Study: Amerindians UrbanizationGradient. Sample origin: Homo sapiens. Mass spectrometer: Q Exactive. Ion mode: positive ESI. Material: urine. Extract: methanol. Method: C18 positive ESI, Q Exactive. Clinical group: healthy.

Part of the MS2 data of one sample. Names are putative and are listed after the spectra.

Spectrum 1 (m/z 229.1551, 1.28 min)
* 69.0703 -> 4.8 C5H9+
* 70.0291 -> 3.4
* 70.0655 -> 12.5 C4H8N+
* 81.0701 -> 2.0
* 86.0966 -> 65.6 C5H12N+
* 87.0555 -> 2.5
* 99.0554 -> 3.5
* 112.1122 -> 3.2
* 113.1074 -> 2.4
* 115.0503 -> 25.3 C4H7N2O2+
* 116.0707 -> 100.0 C5H10NO2+
* 117.0741 -> 2.1
* 127.0866 -> 2.6
* 137.0598 -> 3.0
* 138.0914 -> 8.5 C8H12NO+
* 141.1022 -> 3.6
* 147.1170 -> 2.7
* 153.1024 -> 2.5
* 155.1180 -> 43.6 C8H15N2O+
* 183.1130 -> 43.8 C9H15N2O2+
* 184.0972 -> 2.4
* 184.1164 -> 2.5
* 211.1096 -> 2.8
* 211.1450 -> 2.2
* 229.1559 -> 16.0 precursor
Spectrum 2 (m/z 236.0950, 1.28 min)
* 55.0548 -> 23.7 C4H7+
* 69.0703 -> 55.1 C5H9+
* 70.0290 -> 14.6 C3H4NO+
* 73.0651 -> 14.6 C4H9O+
* 75.0266 -> 55.8 C3H7S+
* 84.0445 -> 27.4 C4H6NO+
* 86.9902 -> 9.8 C3H3OS+
* 87.0264 -> 15.3 C4H7S+
* 88.0395 -> 23.7 C3H6NO2+
* 93.0700 -> 13.7 C7H9+
* 97.0650 -> 31.6 C6H9O+
* 105.0006 -> 29.6 C3H5O2S+
* 113.0417 -> 10.5 C6H9S+
* 115.0755 -> 56.6 C6H11O2+
* 120.0812 -> 15.0 C8H10N+
* 122.0271 -> 21.7 C3H8NO2S+
* 128.1073 -> 10.6 C7H14NO+
* 130.0500 -> 100.0 C5H8NO3+
* 131.0527 -> 96.7 C6H11OS+
* 135.0809 -> 12.5 C9H11O+
* 152.0707 -> 60.1 C8H10NO2+
* 159.0477 -> 10.0 C7H11O2S+
* 176.0734 -> 11.2 C7H14NO2S+
* 177.0580 -> 76.0 C7H13O3S+
* 194.0844 -> 25.8 C7H16NO3S+
* 214.0459 -> 49.2
* 218.0829 -> 19.7
* 219.0686 -> 27.9 C9H15O4S+
Spectrum 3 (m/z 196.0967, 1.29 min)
* 56.9653 -> 12.4
* 70.0655 -> 11.5 C4H8N+
* 82.0654 -> 11.1 C5H8N+
* 87.0443 -> 51.7 C4H7O2+
* 93.0700 -> 8.6 C7H9+
* 107.0492 -> 7.3 C7H7O+
* 109.0649 -> 7.2 C7H9O+
* 110.0602 -> 61.3 C6H8NO+
* 111.0441 -> 11.5 C6H7O2+
* 120.0445 -> 9.1 C7H6NO+
* 121.0286 -> 100.0 C7H5O2+
* 125.0599 -> 22.3 C7H9O2+
* 136.0395 -> 7.9 C7H6NO2+
* 137.0598 -> 13.5 C8H9O2+
* 139.1230 -> 13.6
* 150.0076 -> 56.8
* 150.0554 -> 7.6 C8H8NO2+
* 150.0915 -> 84.3 C9H12NO+
* 151.0760 -> 13.8 C9H11O2+
* 153.0548 -> 56.8 C8H9O3+
* 154.0593 -> 9.3
* 166.0866 -> 9.7 C9H12NO2+
* 167.1179 -> 7.8
* 168.0182 -> 24.3
* 168.1020 -> 12.6 C9H14NO2+
* 177.0542 -> 13.4
* 178.0857 -> 7.8 C10H12NO2+
* 196.0970 -> 64.3 precursor
Spectrum 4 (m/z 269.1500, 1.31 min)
* 81.0702 -> 14.8 C6H9+
* 82.0654 -> 29.7 C5H8N+
* 84.0446 -> 29.3 C4H6NO+
* 84.0811 -> 29.6 C5H10N+
* 85.0287 -> 19.4 C4H5O2+
* 95.0494 -> 9.4 C6H7O+
* 95.0856 -> 30.6 C7H11+
* 99.0806 -> 11.2 C6H11O+
* 101.0711 -> 9.9 C4H9N2O+
* 105.0335 -> 12.0 C7H5O+
* 105.0701 -> 10.4 C8H9+
* 123.0806 -> 23.5 C8H11O+
* 127.0393 -> 9.1 C6H7O3+
* 129.0657 -> 14.9 C5H9N2O2+
* 130.0500 -> 60.4 C5H8NO3+
* 136.0758 -> 11.0 C8H10NO+
* 140.1074 -> 8.8 C8H14NO+
* 147.0762 -> 10.7 C5H11N2O3+
* 164.1072 -> 100.0 C10H14NO+
* 180.0120 -> 10.4
* 181.0981 -> 9.8 C9H13N2O2+
* 181.1334 -> 23.9 C10H17N2O+
* 183.1132 -> 9.5 C9H15N2O2+
* 223.1453 -> 19.3 C12H19N2O2+
* 224.0231 -> 9.9
* 227.1396 -> 14.1 C11H19N2O3+
* 251.1380 -> 9.1 C13H19N2O3+
* 269.1500 -> 37.1 precursor
Spectrum 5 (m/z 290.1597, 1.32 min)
* 60.0813 -> 19.8 C3H10N+
* 70.0292 -> 3.3
* 83.0857 -> 4.0
* 84.0810 -> 4.9 C5H10N+
* 85.0286 -> 100.0 C4H5O2+
* 85.0650 -> 22.6 C5H9O+
* 86.0319 -> 4.2
* 86.0683 -> 13.6
* 86.0966 -> 18.8 C5H12N+
* 88.0395 -> 5.3 C3H6NO2+
* 98.0964 -> 4.9 C6H12N+
* 101.0234 -> 30.1 C4H5O3+
* 105.0337 -> 3.9
* 111.0805 -> 3.6
* 122.0271 -> 3.8
* 127.0390 -> 5.1 C6H7O3+
* 127.0754 -> 3.8
* 129.0547 -> 47.2 C6H9O3+
* 129.0911 -> 5.4 C7H13O2+
* 130.0502 -> 7.9 C5H8NO3+
* 130.0862 -> 9.5 C6H12NO2+
* 132.1016 -> 4.9 C6H14NO2+
* 144.1020 -> 6.5 C7H14NO2+
* 147.0654 -> 7.5 C6H11O4+
* 168.0656 -> 3.4
* 185.0450 -> 9.6
* 231.0870 -> 11.1 C10H15O6+
* 290.1596 -> 80.0 precursor

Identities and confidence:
1 (229.1551): C11H21N2O3+; most likely C11H20N2O3 as [M+H]+. No structure assigned. Likely class: Carboxylic acids and derivatives.
2 (236.0950): C9H18NO4S+; most likely C9H17NO4S as [M+H]+. No structure assigned. Likely class: Carboxylic acids and derivatives.
Structure candidates for C9H17NO4S [M+H]+, most likely first: 6% 2-acetamido-3-(4-hydroxybutan-2-ylsulfanyl)propanoic acid, CC(=O)NC(CSC(C)CCO)C(=O)O; 5% N-acetyl-S-(3-hydroxypropyl-1-methyl)-cysteine, CC(=O)NC(CSCCCCO)C(=O)O; 89% not listed
3 (196.0967): C10H14NO3+; most likely C10H13NO3 as [M+H]+. No structure assigned.
4 (269.1500): C13H21N2O4+; most likely C13H20N2O4 as [M+H]+. No structure assigned. Likely class: Carboxylic acids and derivatives.
5 (290.1597): Lipid: CAR 6:1;O2 (C13H23NO6, [M+H]+).
